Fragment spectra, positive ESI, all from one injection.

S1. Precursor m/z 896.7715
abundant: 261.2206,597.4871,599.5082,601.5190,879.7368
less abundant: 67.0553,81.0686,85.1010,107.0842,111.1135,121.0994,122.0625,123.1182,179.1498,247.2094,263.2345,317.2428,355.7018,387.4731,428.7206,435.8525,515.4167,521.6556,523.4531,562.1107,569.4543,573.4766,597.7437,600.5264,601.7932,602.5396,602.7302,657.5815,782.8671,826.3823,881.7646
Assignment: Ion formula C57H102NO6+; adduct and structure open. Class: Glycerolipids. Estimated probability 1.00. Retention 10.3 min.
Peak assignments: 85.1010 C6H13+; 261.2206 C18H29O+; 569.4543 C37H61O4+; 597.4871 C39H65O4+; 601.5190 C39H69O4+; 657.5815 C43H77O4+

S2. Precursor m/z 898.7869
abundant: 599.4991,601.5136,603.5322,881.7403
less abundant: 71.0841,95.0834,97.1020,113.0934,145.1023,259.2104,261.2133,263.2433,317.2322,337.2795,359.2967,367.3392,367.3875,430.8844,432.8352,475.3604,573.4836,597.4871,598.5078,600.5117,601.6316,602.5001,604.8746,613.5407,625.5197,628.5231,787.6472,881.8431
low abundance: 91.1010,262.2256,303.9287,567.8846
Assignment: Level 3: TG 54:5 | C57H100O6 | [M+NH4]+. Retention 10.8 min.
Peak assignments: 317.2322 C17H33O5+; 597.4871 C39H65O4+; 600.5117 C39H68O4+•; 603.5322 C39H71O4+; 613.5407 C37H73O6+; 625.5197 C41H69O4+

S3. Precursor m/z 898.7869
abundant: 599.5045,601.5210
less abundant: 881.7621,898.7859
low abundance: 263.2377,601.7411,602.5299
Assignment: Lipid: TG 54:5 (C57H100O6, [M+NH4]+). Retention 10.2 min.
Peak assignments: 599.5045 C39H67O4+; 898.7859 C57H104NO6+ precursor

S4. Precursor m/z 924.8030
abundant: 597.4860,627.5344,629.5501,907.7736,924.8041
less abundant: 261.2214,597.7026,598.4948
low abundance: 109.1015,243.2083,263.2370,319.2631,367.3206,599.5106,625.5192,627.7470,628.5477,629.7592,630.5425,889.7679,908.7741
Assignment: triacylglycerol; TG 56:6; C59H102O6; [M+NH4]+. Retention 10.4 min.
Peak assignments: 261.2214 C18H29O+; 597.4860 C39H65O4+; 627.5344 C41H71O4+; 629.5501 C41H73O4+; 907.7736 C59H103O6+ (NH3 lost); 924.8041 C59H106NO6+ precursor

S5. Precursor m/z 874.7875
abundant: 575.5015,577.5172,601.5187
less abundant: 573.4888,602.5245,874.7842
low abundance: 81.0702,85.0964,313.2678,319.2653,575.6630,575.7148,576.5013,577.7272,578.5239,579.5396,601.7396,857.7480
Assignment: triacylglycerol; TG 52:3; C55H100O6; [M+NH4]+. Retention 10.7 min.
Peak assignments: 573.4888 C37H65O4+; 575.5015 C37H67O4+; 577.5172 C37H69O4+; 601.5187 C39H69O4+; 874.7842 C55H104NO6+ precursor

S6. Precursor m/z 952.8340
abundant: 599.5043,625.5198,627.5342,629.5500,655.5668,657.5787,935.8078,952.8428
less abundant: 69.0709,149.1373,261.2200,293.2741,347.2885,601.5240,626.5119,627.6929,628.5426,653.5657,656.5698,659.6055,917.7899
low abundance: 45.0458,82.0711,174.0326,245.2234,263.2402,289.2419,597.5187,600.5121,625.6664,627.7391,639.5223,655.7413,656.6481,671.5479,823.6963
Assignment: Level 3: TG 58:6 | C61H106O6 | [M+NH4]+. Retention 10.7 min.
Peak assignments: 261.2200 C18H29O+; 599.5043 C39H67O4+; 625.5198 C41H69O4+; 626.5119 C40H68NO4+; 627.5342 C41H71O4+; 629.5500 C41H73O4+; 655.5668 C43H75O4+; 657.5787 C43H77O4+; 917.7899 C61H105O5+ (H2O + NH3 lost); 935.8078 C61H107O6+ (NH3 lost)

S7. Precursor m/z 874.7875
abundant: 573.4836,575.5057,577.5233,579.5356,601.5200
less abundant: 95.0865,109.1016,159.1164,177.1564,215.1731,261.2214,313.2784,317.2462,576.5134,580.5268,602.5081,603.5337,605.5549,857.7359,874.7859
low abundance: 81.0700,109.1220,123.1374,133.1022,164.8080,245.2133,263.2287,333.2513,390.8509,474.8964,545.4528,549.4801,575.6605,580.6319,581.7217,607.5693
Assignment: [M+NH4]+ of TG 52:3, C55H100O6 (rule-based lipid annotation). Retention 10.8 min.
Peak assignments: 81.0700 C6H9+; 109.1016 C8H13+; 159.1164 C12H15+; 261.2214 C18H29O+; 317.2462 C21H33O2+; 545.4528 C35H61O4+; 579.5356 C37H71O4+; 580.5268 C36H70NO4+; 601.5200 C39H69O4+; 603.5337 C39H71O4+; 874.7859 C55H104NO6+ precursor

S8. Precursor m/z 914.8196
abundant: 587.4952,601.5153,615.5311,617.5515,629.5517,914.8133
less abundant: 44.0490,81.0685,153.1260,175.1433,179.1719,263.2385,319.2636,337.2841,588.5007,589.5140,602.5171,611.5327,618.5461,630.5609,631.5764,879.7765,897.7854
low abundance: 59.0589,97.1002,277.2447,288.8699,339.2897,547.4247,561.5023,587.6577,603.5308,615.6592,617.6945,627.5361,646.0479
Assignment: Level 3: TG 55:4 | C58H104O6 | [M+NH4]+. Retention 10.8 min.
Peak assignments: 44.0490 C2H6N+; 97.1002 C7H13+; 319.2636 C21H35O2+; 339.2897 C21H39O3+; 601.5153 C39H69O4+; 603.5308 C39H71O4+; 615.5311 C40H71O4+; 617.5515 C40H73O4+; 617.6945 C44H89+; 618.5461 C39H72NO4+; 627.5361 C41H71O4+; 629.5517 C41H73O4+; 879.7765 C58H103O5+ (H2O + NH3 lost); 897.7854 C58H105O6+ (NH3 lost); 914.8133 C58H108NO6+ precursor

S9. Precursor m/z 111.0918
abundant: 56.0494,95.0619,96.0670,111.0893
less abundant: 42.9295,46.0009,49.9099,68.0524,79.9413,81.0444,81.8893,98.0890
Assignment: Ion formula C6H11N2+; adduct and structure open. Estimated probability 1.00. Retention 10.8 min.
Peak assignments: 56.0494 C3H6N+ (C3H5N lost); 81.0444 C4H5N2+ (C2H6 lost)

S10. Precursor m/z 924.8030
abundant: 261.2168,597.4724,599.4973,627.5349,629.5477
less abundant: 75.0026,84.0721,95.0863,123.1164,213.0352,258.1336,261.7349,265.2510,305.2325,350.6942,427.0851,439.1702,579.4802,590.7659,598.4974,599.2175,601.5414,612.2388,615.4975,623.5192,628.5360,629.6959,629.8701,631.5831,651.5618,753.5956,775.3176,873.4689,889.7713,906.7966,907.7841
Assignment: Ion formula C59H106NO6+; adduct and structure open. Estimated probability 0.99. Retention 10.7 min.
Peak assignments: 95.0863 C7H11+; 123.1164 C9H15+; 258.1336 C12H20NO5+; 265.2510 C18H33O+; 305.2325 C16H33O5+; 597.4724 C38H63NO4+•; 615.4975 C39H67O5+; 627.5349 C41H71O4+; 629.5477 C41H73O4+; 629.6959 C45H89+; 631.5831 C38H79O6+

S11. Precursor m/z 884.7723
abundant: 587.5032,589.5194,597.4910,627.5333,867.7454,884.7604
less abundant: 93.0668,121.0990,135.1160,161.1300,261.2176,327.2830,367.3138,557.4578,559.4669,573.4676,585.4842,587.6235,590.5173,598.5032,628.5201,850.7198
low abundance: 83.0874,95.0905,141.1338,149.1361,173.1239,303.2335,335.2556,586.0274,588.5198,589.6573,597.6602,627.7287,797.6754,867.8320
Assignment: triacylglycerol; TG 53:5; C56H98O6; [M+NH4]+. Retention 10.2 min.
Peak assignments: 135.1160 C10H15+; 557.4578 C36H61O4+; 585.4842 C38H65O4+; 587.5032 C38H67O4+; 589.5194 C38H69O4+; 598.5032 C35H68NO6+; 627.5333 C41H71O4+; 867.7454 C56H99O6+ (NH3 lost); 884.7604 C56H102NO6+ precursor

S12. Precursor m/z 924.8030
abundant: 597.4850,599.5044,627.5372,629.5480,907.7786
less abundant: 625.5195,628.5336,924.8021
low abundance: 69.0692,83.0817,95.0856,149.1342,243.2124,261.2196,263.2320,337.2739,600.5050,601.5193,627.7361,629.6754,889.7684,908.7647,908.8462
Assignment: Lipid: TG 56:6 (C59H102O6, [M+NH4]+). Retention 10.3 min.
Peak assignments: 597.4850 C39H65O4+; 599.5044 C39H67O4+; 625.5195 C41H69O4+; 629.5480 C41H73O4+; 908.7647 C58H102NO6+ (CH4 lost); 924.8021 C59H106NO6+ precursor

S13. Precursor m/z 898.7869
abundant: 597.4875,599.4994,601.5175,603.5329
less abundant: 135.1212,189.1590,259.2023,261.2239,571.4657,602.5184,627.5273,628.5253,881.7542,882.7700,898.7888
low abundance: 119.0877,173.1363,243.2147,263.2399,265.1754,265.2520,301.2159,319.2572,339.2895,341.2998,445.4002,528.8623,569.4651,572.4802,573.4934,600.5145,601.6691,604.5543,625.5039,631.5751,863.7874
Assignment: Level 3: TG 54:5 | C57H100O6 | [M+NH4]+. Retention 10.5 min.
Peak assignments: 339.2895 C21H39O3+; 597.4875 C39H65O4+; 599.4994 C39H67O4+; 601.5175 C39H69O4+; 603.5329 C39H71O4+; 881.7542 C57H101O6+ (NH3 lost); 898.7888 C57H104NO6+ precursor

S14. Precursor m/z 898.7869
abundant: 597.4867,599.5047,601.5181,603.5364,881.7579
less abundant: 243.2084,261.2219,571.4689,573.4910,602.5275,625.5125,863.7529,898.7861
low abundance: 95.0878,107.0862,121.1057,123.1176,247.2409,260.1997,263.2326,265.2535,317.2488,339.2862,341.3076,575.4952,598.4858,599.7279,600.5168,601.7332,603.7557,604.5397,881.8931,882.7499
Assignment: [M+NH4]+ of TG 54:5, C57H100O6 (rule-based lipid annotation). Retention 10.4 min.
Peak assignments: 107.0862 C8H11+; 261.2219 C18H29O+; 571.4689 C37H63O4+; 597.4867 C39H65O4+; 599.5047 C39H67O4+; 601.5181 C39H69O4+; 881.7579 C57H101O6+ (NH3 lost); 898.7861 C57H104NO6+ precursor

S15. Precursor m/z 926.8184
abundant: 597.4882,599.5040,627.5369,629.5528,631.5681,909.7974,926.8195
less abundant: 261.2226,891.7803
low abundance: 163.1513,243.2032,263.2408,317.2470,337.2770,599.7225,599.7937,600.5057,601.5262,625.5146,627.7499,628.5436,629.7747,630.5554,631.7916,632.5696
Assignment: Level 3: TG 56:5 | C59H104O6 | [M+NH4]+. Retention 10.8 min.
Peak assignments: 597.4882 C39H65O4+; 599.5040 C39H67O4+; 891.7803 C59H103O5+ (H2O + NH3 lost); 926.8195 C59H108NO6+ precursor

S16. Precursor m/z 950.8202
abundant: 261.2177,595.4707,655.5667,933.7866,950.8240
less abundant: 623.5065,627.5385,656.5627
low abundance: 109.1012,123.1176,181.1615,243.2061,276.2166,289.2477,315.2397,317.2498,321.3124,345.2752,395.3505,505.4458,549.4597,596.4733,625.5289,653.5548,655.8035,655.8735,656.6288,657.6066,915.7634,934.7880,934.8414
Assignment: triacylglycerol; TG 58:7; C61H104O6; [M+NH4]+. Retention 10.5 min.
Peak assignments: 109.1012 C8H13+; 595.4707 C39H63O4+; 655.5667 C43H75O4+; 656.5627 C42H74NO4+; 933.7866 C61H105O6+ (NH3 lost); 950.8240 C61H108NO6+ precursor

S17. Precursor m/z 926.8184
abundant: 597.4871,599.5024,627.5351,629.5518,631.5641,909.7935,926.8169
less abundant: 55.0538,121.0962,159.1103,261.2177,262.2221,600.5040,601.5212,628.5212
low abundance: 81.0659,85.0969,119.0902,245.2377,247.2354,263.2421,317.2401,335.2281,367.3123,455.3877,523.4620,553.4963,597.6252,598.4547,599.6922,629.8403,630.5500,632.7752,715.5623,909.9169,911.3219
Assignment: triacylglycerol; TG 56:5; C59H104O6; [M+NH4]+. Retention 10.9 min.
Peak assignments: 55.0538 C4H7+; 455.3877 C31H51O2+; 597.4871 C39H65O4+; 599.5024 C39H67O4+; 627.5351 C41H71O4+; 629.5518 C41H73O4+; 631.5641 C41H75O4+; 926.8169 C59H108NO6+ precursor

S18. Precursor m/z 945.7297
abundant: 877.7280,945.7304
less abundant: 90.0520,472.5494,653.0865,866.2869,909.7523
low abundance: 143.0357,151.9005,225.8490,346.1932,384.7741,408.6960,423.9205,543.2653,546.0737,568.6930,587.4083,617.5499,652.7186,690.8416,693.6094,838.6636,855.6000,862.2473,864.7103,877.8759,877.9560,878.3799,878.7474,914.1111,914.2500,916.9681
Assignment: Unassigned. Retention 10.3 min.

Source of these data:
Organism or sample type: Arabidopsis thaliana
Study design: Arabidopsis lines carrying introduced genes (lines 111 and 133) are compared with wild-type control plants by untargeted metabolomics and lipidomics.
Sample: genotype: transgenic line 133 (introduced gene); method: Q-TOF positive MS/MS
Dataset: Metabolomics Workbench ST000320 - GNPS - Single treatment gene impact on Arabidopsis metabolites
